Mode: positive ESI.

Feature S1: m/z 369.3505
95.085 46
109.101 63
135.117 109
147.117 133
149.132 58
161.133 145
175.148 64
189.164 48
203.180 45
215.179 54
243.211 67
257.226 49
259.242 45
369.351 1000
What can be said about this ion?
Composition C27H45+; not identified further. Likely class: Steroids and steroid derivatives. (p = 1.00). Observed at 28.0 min.
Peak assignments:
369.351: C27H45+ (precursor)
259.242: C19H31+
257.226: C19H29+
243.211: C18H27+
215.179: C16H23+
203.180: C15H23+
189.164: C14H21+
175.148: C13H19+
161.133: C12H17+
149.132: C11H17+
147.117: C11H15+
135.117: C10H15+
109.101: C8H13+
95.085: C7H11+

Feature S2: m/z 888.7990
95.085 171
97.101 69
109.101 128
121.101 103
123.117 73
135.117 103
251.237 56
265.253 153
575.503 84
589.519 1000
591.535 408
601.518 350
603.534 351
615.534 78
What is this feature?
[M+NH4]+ of TG 53:3, C56H102O6 (rule-based lipid annotation). Only the total of carbons and double bonds is known. Observed at 27.9 min.
Peak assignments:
615.534: C40H71O4+
603.534: C39H71O4+
601.518: C39H69O4+
591.535: C38H71O4+
589.519: C38H69O4+
575.503: C37H67O4+
265.253: C18H33O+
251.237: C17H31O+
135.117: C10H15+
123.117: C9H15+
121.101: C9H13+
109.101: C8H13+
97.101: C7H13+
95.085: C7H11+

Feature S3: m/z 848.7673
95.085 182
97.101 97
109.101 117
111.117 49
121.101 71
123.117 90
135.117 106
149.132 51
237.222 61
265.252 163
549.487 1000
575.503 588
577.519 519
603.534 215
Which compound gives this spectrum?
triacylglycerol; TG 50:2; C53H98O6; [M+NH4]+. Only the total of carbons and double bonds is known. Observed at 27.6 min.
Peak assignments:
603.534: C39H71O4+
577.519: C37H69O4+
575.503: C37H67O4+
549.487: C35H65O4+
265.252: C18H33O+
237.222: C16H29O+
149.132: C11H17+
135.117: C10H15+
123.117: C9H15+
121.101: C9H13+
111.117: C8H15+
109.101: C8H13+
97.101: C7H13+
95.085: C7H11+

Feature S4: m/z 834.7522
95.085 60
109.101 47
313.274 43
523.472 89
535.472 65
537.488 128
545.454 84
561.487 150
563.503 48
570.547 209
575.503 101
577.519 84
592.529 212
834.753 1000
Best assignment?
Composition C52H100NO6+; not identified further. Likely class: Glycerolipids. (p = 0.99). Observed at 27.6 min.
Peak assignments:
834.753: C52H100NO6+ (precursor)
592.529: C37H70NO4+
577.519: C37H69O4+
575.503: C37H67O4+
570.547: C35H72NO4+
563.503: C36H67O4+
561.487: C36H65O4+
537.488: C34H65O4+
535.472: C34H63O4+
523.472: C33H63O4+
313.274: C19H37O3+
109.101: C8H13+
95.085: C7H11+

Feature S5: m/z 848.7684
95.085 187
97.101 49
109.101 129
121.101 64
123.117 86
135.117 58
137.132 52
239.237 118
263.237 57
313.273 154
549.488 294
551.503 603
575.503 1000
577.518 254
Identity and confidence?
[M+NH4]+ of TG 50:2, C53H98O6 (rule-based lipid annotation). Sum composition; the individual chains are not resolved. Observed at 27.9 min.
Peak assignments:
577.518: C37H69O4+
575.503: C37H67O4+
551.503: C35H67O4+
549.488: C35H65O4+
313.273: C19H37O3+
263.237: C18H31O+
239.237: C16H31O+
137.132: C10H17+
135.117: C10H15+
123.117: C9H15+
121.101: C9H13+
109.101: C8H13+
97.101: C7H13+
95.085: C7H11+

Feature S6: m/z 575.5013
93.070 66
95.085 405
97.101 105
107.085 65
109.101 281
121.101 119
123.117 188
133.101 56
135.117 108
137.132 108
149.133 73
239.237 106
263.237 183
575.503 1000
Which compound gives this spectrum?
Ion C37H67O4+, likely [M+H-H2O]+ of C37H68O5; structure open. (p = 0.95). Observed at 27.3 min.
Peak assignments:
575.503: C37H67O4+ (precursor)
263.237: C18H31O+
239.237: C16H31O+
149.133: C11H17+
137.132: C10H17+
135.117: C10H15+
133.101: C10H13+
123.117: C9H15+
121.101: C9H13+
109.101: C8H13+
107.085: C8H11+
97.101: C7H13+
95.085: C7H11+
93.070: C7H9+

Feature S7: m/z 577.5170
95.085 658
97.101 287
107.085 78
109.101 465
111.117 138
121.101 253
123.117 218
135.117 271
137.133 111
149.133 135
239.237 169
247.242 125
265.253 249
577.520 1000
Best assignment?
Composition C37H69O4+; not identified further. Likely class: Glycerolipids. (p = 1.00). Observed at 28.1 min.
Peak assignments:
577.520: C37H69O4+ (precursor)
265.253: C18H33O+
247.242: C18H31+
239.237: C16H31O+
149.133: C11H17+
137.133: C10H17+
135.117: C10H15+
123.117: C9H15+
121.101: C9H13+
111.117: C8H15+
109.101: C8H13+
107.085: C8H11+
97.101: C7H13+
95.085: C7H11+

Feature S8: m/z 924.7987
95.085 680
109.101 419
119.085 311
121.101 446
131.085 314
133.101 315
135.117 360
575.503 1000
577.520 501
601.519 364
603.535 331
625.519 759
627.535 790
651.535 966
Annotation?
Lipid: TG 56:6 (C59H102O6, [M+NH4]+). Observed at 27.5 min.
Peak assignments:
651.535: C43H71O4+
627.535: C41H71O4+
625.519: C41H69O4+
603.535: C39H71O4+
601.519: C39H69O4+
577.520: C37H69O4+
575.503: C37H67O4+
135.117: C10H15+
133.101: C10H13+
131.085: C10H11+
121.101: C9H13+
119.085: C9H11+
109.101: C8H13+
95.085: C7H11+

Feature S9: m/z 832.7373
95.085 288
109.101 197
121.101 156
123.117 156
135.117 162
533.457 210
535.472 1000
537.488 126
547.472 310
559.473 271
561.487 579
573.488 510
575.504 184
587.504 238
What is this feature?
triacylglycerol; TG 49:3; C52H94O6; [M+NH4]+. Observed at 27.0 min.
Peak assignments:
587.504: C38H67O4+
575.504: C37H67O4+
573.488: C37H65O4+
561.487: C36H65O4+
559.473: C36H63O4+
547.472: C35H63O4+
537.488: C34H65O4+
535.472: C34H63O4+
533.457: C34H61O4+
135.117: C10H15+
123.117: C9H15+
121.101: C9H13+
109.101: C8H13+
95.085: C7H11+

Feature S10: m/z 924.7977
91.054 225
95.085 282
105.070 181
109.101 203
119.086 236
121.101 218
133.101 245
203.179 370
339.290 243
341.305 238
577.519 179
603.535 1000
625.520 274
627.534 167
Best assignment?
Level 3: TG 56:6 | C59H102O6 | [M+NH4]+. Only the total of carbons and double bonds is known. Observed at 27.7 min.
Peak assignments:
627.534: C41H71O4+
625.520: C41H69O4+
603.535: C39H71O4+
577.519: C37H69O4+
341.305: C21H41O3+
339.290: C21H39O3+
203.179: C15H23+
133.101: C10H13+
121.101: C9H13+
119.086: C9H11+
109.101: C8H13+
105.070: C8H9+
95.085: C7H11+
91.054: C7H7+

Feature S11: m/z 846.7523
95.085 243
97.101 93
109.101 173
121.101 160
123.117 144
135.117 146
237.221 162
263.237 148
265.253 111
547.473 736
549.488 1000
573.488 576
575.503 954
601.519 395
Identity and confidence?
Lipid: TG 50:3 (C53H96O6, [M+NH4]+). Observed at 27.2 min.
Peak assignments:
601.519: C39H69O4+
575.503: C37H67O4+
573.488: C37H65O4+
549.488: C35H65O4+
547.473: C35H63O4+
265.253: C18H33O+
263.237: C18H31O+
237.221: C16H29O+
135.117: C10H15+
123.117: C9H15+
121.101: C9H13+
109.101: C8H13+
97.101: C7H13+
95.085: C7H11+

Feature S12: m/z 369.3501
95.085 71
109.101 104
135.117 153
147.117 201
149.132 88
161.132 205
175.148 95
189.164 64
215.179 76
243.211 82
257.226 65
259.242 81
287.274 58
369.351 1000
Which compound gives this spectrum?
Composition C27H45+; not identified further. (p = 1.00). Observed at 27.9 min.
Peak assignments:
369.351: C27H45+ (precursor)
287.274: C21H35+ (loss of C6H10)
259.242: C19H31+
257.226: C19H29+
243.211: C18H27+
215.179: C16H23+
189.164: C14H21+
175.148: C13H19+
161.132: C12H17+
149.132: C11H17+
147.117: C11H15+
135.117: C10H15+
109.101: C8H13+
95.085: C7H11+

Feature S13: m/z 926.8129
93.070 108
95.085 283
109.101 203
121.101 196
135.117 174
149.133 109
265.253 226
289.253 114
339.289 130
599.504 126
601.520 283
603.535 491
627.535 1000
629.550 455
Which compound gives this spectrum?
Level 3: TG 56:5 | C59H104O6 | [M+NH4]+. Observed at 27.8 min.
Peak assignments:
629.550: C41H73O4+
627.535: C41H71O4+
603.535: C39H71O4+
601.520: C39H69O4+
599.504: C39H67O4+
339.289: C21H39O3+
289.253: C20H33O+
265.253: C18H33O+
149.133: C11H17+
135.117: C10H15+
121.101: C9H13+
109.101: C8H13+
95.085: C7H11+
93.070: C7H9+

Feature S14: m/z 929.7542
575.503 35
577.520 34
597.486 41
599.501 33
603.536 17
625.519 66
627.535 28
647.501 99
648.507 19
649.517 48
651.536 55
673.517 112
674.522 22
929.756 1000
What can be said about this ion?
Tentative composition C59H102NaO6+. Observed at 27.5 min.
Peak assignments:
929.756: C59H102NaO6+ (precursor)
673.517: C43H70NaO4+
651.536: C43H71O4+
627.535: C41H71O4+
603.536: C39H71O4+
577.520: C37H69O4+

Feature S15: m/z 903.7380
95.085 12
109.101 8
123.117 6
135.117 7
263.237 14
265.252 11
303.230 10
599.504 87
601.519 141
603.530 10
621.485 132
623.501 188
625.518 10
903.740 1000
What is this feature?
Ion C57H100NaO6+, likely [M+Na]+ of C57H100O6; structure open. Likely class: Glycerolipids. (p = 0.99). Observed at 27.3 min.
Peak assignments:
903.740: C57H100NaO6+ (precursor)
603.530: C37H72NaO4+
599.504: C39H67O4+
303.230: C18H32NaO2+
265.252: C18H33O+
263.237: C18H31O+
109.101: C8H13+
95.085: C7H11+

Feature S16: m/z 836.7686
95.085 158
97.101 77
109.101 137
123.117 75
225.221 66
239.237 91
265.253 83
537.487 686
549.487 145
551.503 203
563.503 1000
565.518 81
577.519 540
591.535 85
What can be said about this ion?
Lipid: TG 49:1 (C52H98O6, [M+NH4]+). Only the total of carbons and double bonds is known. Observed at 27.9 min.
Peak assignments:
591.535: C38H71O4+
577.519: C37H69O4+
565.518: C36H69O4+
563.503: C36H67O4+
551.503: C35H67O4+
549.487: C35H65O4+
537.487: C34H65O4+
265.253: C18H33O+
239.237: C16H31O+
225.221: C15H29O+
123.117: C9H15+
109.101: C8H13+
97.101: C7H13+
95.085: C7H11+

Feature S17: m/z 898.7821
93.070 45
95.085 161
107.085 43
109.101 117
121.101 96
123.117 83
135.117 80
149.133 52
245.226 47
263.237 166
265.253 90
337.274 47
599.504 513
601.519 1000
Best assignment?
[M+NH4]+ of TG 54:5, C57H100O6 (rule-based lipid annotation). Observed at 27.3 min.
Peak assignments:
601.519: C39H69O4+
599.504: C39H67O4+
337.274: C21H37O3+
265.253: C18H33O+
263.237: C18H31O+
245.226: C18H29+
149.133: C11H17+
135.117: C10H15+
123.117: C9H15+
121.101: C9H13+
109.101: C8H13+
107.085: C8H11+
95.085: C7H11+
93.070: C7H9+

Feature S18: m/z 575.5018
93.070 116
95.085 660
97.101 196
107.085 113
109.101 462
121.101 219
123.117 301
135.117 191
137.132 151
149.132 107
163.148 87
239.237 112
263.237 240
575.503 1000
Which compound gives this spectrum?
Composition C37H67O4+; not identified further. Likely class: Glycerolipids. (p = 0.99). Observed at 27.7 min.
Peak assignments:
575.503: C37H67O4+ (precursor)
263.237: C18H31O+
239.237: C16H31O+
163.148: C12H19+
149.132: C11H17+
137.132: C10H17+
135.117: C10H15+
123.117: C9H15+
121.101: C9H13+
109.101: C8H13+
107.085: C8H11+
97.101: C7H13+
95.085: C7H11+
93.070: C7H9+

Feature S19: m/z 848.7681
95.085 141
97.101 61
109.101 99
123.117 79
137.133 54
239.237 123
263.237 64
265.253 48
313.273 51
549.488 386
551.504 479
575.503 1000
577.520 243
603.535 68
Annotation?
triacylglycerol; TG 50:2; C53H98O6; [M+NH4]+. Only the total of carbons and double bonds is known. Observed at 27.7 min.
Peak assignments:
603.535: C39H71O4+
577.520: C37H69O4+
575.503: C37H67O4+
551.504: C35H67O4+
549.488: C35H65O4+
313.273: C19H37O3+
265.253: C18H33O+
263.237: C18H31O+
239.237: C16H31O+
137.133: C10H17+
123.117: C9H15+
109.101: C8H13+
97.101: C7H13+
95.085: C7H11+

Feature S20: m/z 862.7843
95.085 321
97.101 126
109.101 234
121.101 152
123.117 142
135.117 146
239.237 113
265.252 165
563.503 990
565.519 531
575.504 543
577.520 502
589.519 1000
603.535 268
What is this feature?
triacylglycerol; TG 51:2; C54H100O6; [M+NH4]+. Observed at 28.0 min.
Peak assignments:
603.535: C39H71O4+
589.519: C38H69O4+
577.520: C37H69O4+
575.504: C37H67O4+
565.519: C36H69O4+
563.503: C36H67O4+
265.252: C18H33O+
239.237: C16H31O+
135.117: C10H15+
123.117: C9H15+
121.101: C9H13+
109.101: C8H13+
97.101: C7H13+
95.085: C7H11+

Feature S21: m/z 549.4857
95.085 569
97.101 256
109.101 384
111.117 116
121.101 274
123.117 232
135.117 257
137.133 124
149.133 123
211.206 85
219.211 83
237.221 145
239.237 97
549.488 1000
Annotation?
Composition C35H65O4+; not identified further. Likely class: Glycerolipids. (p = 0.99). Observed at 27.7 min.
Peak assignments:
549.488: C35H65O4+ (precursor)
239.237: C16H31O+
237.221: C16H29O+
219.211: C16H27+
211.206: C14H27O+
149.133: C11H17+
137.133: C10H17+
135.117: C10H15+
123.117: C9H15+
121.101: C9H13+
111.117: C8H15+
109.101: C8H13+
97.101: C7H13+
95.085: C7H11+

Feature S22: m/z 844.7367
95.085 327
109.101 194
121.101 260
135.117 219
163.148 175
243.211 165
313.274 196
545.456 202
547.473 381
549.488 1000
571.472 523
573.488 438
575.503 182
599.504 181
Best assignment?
Level 3: TG 50:4 | C53H94O6 | [M+NH4]+. Observed at 27.0 min.
Peak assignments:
599.504: C39H67O4+
575.503: C37H67O4+
573.488: C37H65O4+
571.472: C37H63O4+
549.488: C35H65O4+
547.473: C35H63O4+
545.456: C35H61O4+
313.274: C19H37O3+
243.211: C18H27+
163.148: C12H19+
135.117: C10H15+
121.101: C9H13+
109.101: C8H13+
95.085: C7H11+

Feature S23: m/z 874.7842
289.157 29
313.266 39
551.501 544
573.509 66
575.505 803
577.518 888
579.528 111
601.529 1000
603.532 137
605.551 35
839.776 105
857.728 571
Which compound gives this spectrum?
Composition C55H104NO6+; not identified further. Likely class: Glycerolipids. (p = 1.00). Observed at 28.0 min.
Peak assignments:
839.776: C55H101NO4+•
577.518: C37H69O4+
575.505: C37H67O4+
573.509: C34H69O6+
551.501: C35H67O4+

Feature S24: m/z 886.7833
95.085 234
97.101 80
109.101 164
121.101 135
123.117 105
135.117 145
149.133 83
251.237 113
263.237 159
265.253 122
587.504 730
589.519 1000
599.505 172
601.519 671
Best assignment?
[M+NH4]+ of TG 53:4, C56H100O6 (rule-based lipid annotation). Only the total of carbons and double bonds is known. Observed at 27.5 min.
Peak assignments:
601.519: C39H69O4+
599.505: C39H67O4+
589.519: C38H69O4+
587.504: C38H67O4+
265.253: C18H33O+
263.237: C18H31O+
251.237: C17H31O+
149.133: C11H17+
135.117: C10H15+
123.117: C9H15+
121.101: C9H13+
109.101: C8H13+
97.101: C7H13+
95.085: C7H11+

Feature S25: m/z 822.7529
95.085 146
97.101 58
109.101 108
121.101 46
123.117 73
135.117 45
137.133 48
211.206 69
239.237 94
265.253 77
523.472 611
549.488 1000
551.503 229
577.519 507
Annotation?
Lipid: TG 48:1 (C51H96O6, [M+NH4]+). Observed at 27.6 min.
Peak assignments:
577.519: C37H69O4+
551.503: C35H67O4+
549.488: C35H65O4+
523.472: C33H63O4+
265.253: C18H33O+
239.237: C16H31O+
211.206: C14H27O+
137.133: C10H17+
135.117: C10H15+
123.117: C9H15+
121.101: C9H13+
109.101: C8H13+
97.101: C7H13+
95.085: C7H11+

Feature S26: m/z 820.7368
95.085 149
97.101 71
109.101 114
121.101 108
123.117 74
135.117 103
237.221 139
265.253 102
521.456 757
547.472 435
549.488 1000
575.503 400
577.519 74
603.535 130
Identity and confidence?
triacylglycerol; TG 48:2; C51H94O6; [M+NH4]+. Observed at 27.1 min.
Peak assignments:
603.535: C39H71O4+
577.519: C37H69O4+
575.503: C37H67O4+
549.488: C35H65O4+
547.472: C35H63O4+
521.456: C33H61O4+
265.253: C18H33O+
237.221: C16H29O+
135.117: C10H15+
123.117: C9H15+
121.101: C9H13+
109.101: C8H13+
97.101: C7H13+
95.085: C7H11+

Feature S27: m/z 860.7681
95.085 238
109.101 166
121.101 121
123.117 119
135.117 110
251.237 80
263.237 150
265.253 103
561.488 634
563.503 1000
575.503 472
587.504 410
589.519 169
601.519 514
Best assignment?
triacylglycerol; TG 51:3; C54H98O6; [M+NH4]+. Observed at 27.4 min.
Peak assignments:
601.519: C39H69O4+
589.519: C38H69O4+
587.504: C38H67O4+
575.503: C37H67O4+
563.503: C36H67O4+
561.488: C36H65O4+
265.253: C18H33O+
263.237: C18H31O+
251.237: C17H31O+
135.117: C10H15+
123.117: C9H15+
121.101: C9H13+
109.101: C8H13+
95.085: C7H11+

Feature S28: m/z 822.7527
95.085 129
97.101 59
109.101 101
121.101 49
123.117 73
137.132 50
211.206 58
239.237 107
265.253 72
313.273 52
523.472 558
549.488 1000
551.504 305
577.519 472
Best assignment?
Lipid: TG 48:1 (C51H96O6, [M+NH4]+). Observed at 27.8 min.
Peak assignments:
577.519: C37H69O4+
551.504: C35H67O4+
549.488: C35H65O4+
523.472: C33H63O4+
313.273: C19H37O3+
265.253: C18H33O+
239.237: C16H31O+
211.206: C14H27O+
137.132: C10H17+
123.117: C9H15+
121.101: C9H13+
109.101: C8H13+
97.101: C7H13+
95.085: C7H11+

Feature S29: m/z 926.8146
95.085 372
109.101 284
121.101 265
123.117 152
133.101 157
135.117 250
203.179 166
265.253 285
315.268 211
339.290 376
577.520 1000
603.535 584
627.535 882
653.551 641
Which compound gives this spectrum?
[M+NH4]+ of TG 56:5, C59H104O6 (rule-based lipid annotation). Observed at 27.9 min.
Peak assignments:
653.551: C43H73O4+
627.535: C41H71O4+
603.535: C39H71O4+
577.520: C37H69O4+
339.290: C21H39O3+
315.268: C22H35O+
265.253: C18H33O+
203.179: C15H23+
135.117: C10H15+
133.101: C10H13+
123.117: C9H15+
121.101: C9H13+
109.101: C8H13+
95.085: C7H11+

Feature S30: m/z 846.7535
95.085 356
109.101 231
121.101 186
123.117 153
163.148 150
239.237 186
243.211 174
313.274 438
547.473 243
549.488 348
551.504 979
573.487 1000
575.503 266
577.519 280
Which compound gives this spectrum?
[M+NH4]+ of TG 50:3, C53H96O6 (rule-based lipid annotation). Sum composition; the individual chains are not resolved. Observed at 27.5 min.
Peak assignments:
577.519: C37H69O4+
575.503: C37H67O4+
573.487: C37H65O4+
551.504: C35H67O4+
549.488: C35H65O4+
547.473: C35H63O4+
313.274: C19H37O3+
243.211: C18H27+
239.237: C16H31O+
163.148: C12H19+
123.117: C9H15+
121.101: C9H13+
109.101: C8H13+
95.085: C7H11+

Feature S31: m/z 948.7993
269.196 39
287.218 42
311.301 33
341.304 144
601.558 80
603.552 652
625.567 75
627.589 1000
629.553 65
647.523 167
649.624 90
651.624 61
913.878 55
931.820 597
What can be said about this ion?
Ion C61H106NO6+, likely [M+NH4]+ of C61H102O6; structure open. Likely class: Glycerolipids. (p = 0.95). Observed at 27.5 min.
Peak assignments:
647.523: C40H71O6+
627.589: C39H79O5+
603.552: C43H71O+
341.304: C21H41O3+

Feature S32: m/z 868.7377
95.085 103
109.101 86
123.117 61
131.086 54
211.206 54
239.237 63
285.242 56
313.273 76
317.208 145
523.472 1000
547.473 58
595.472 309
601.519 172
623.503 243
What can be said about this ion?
Level 3: TG 52:6 | C55H94O6 | [M+NH4]+. Sum composition; the individual chains are not resolved. Observed at 26.9 min.
Peak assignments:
623.503: C41H67O4+
601.519: C39H69O4+
595.472: C39H63O4+
547.473: C35H63O4+
523.472: C33H63O4+
313.273: C19H37O3+
285.242: C17H33O3+
239.237: C16H31O+
211.206: C14H27O+
131.086: C10H11+
123.117: C9H15+
109.101: C8H13+
95.085: C7H11+

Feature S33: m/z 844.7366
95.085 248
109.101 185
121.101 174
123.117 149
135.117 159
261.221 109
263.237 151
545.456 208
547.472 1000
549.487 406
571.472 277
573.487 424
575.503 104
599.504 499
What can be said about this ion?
[M+NH4]+ of TG 50:4, C53H94O6 (rule-based lipid annotation). Observed at 26.8 min.
Peak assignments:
599.504: C39H67O4+
575.503: C37H67O4+
573.487: C37H65O4+
571.472: C37H63O4+
549.487: C35H65O4+
547.472: C35H63O4+
545.456: C35H61O4+
263.237: C18H31O+
261.221: C18H29O+
135.117: C10H15+
123.117: C9H15+
121.101: C9H13+
109.101: C8H13+
95.085: C7H11+

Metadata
Mass spectrometer: LTQ Velos ETD
Study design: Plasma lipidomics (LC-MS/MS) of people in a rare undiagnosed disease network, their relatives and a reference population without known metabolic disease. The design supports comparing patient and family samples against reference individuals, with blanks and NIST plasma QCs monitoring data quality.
Run type: pooled QC
Method: LC-MS/MS lipidomics positive mode
Title: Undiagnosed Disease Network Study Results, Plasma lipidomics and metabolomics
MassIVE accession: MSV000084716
